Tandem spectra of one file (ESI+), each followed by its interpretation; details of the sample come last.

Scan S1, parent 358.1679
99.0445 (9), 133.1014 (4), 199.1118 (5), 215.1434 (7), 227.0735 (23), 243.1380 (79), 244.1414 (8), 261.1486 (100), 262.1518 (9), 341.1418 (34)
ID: Ion formula C17H28NO5S+; adduct and structure open. Retention 4.4 min.
Fragment ions: 99.0445 = C5H7O2+ | 133.1014 = C10H13+ | 199.1118 = C14H15O+ | 215.1434 = C15H19O+ | 227.0735 = C11H15O3S+ | 243.1380 = C16H19O2+ | 261.1486 = C16H21O3+ (loss of CH7NO2S) | 341.1418 = C17H25O5S+ (loss of NH3)

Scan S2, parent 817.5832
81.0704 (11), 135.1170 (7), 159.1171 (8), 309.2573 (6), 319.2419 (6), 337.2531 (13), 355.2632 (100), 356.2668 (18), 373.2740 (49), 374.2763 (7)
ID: Ion formula C48H81O10+; adduct and structure open. Class: Steroids and steroid derivatives. Retention 4.4 min.
Structure candidates for C24H40O5 [2M+H]+, most likely first: 0.30 Muricholic acid, CC(CCC(=O)O)C1CCC2C3C(O)C(O)C4CC(O)CCC4(C)C3CCC12C | 0.70 something else
Fragment ions: 81.0704 = C6H9+ | 135.1170 = C10H15+ | 159.1171 = C12H15+ | 319.2419 = C24H31+ | 337.2531 = C24H33O+ | 355.2632 = C24H35O2+ | 373.2740 = C24H37O3+

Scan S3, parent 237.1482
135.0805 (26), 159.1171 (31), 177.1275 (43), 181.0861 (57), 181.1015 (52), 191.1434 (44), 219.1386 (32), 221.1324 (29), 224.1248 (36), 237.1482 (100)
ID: Ion formula C14H21O3+; adduct and structure open. Retention 4.4 min.
Fragment ions: 135.0805 = C9H11O+ | 159.1171 = C12H15+ (loss of C2H6O3) | 177.1275 = C12H17O+ (loss of C2H4O2) | 181.0861 = C10H13O3+ (loss of C4H8) | 191.1434 = C13H19O+ (loss of CH2O2) | 219.1386 = C14H19O2+ (loss of H2O) | 237.1482 = C14H21O3+ (precursor)

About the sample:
Organism: Rattus norvegicus
Instrument: Q Exactive
Preparation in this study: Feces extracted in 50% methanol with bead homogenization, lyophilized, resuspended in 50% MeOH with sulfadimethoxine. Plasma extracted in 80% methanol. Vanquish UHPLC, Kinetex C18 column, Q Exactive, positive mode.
Run details: material: feces; treatment: control diet; latitude and longitude as deposited: 42.06 N, 87.67 W; method: C18 reverse phase, positive mode, Q Exactive; time: time point 2; strain: Sprague Dawley; extract: methanol-water methanol-water (1:1)
Dataset: ONR Primary - Stool and Plasma
Tags: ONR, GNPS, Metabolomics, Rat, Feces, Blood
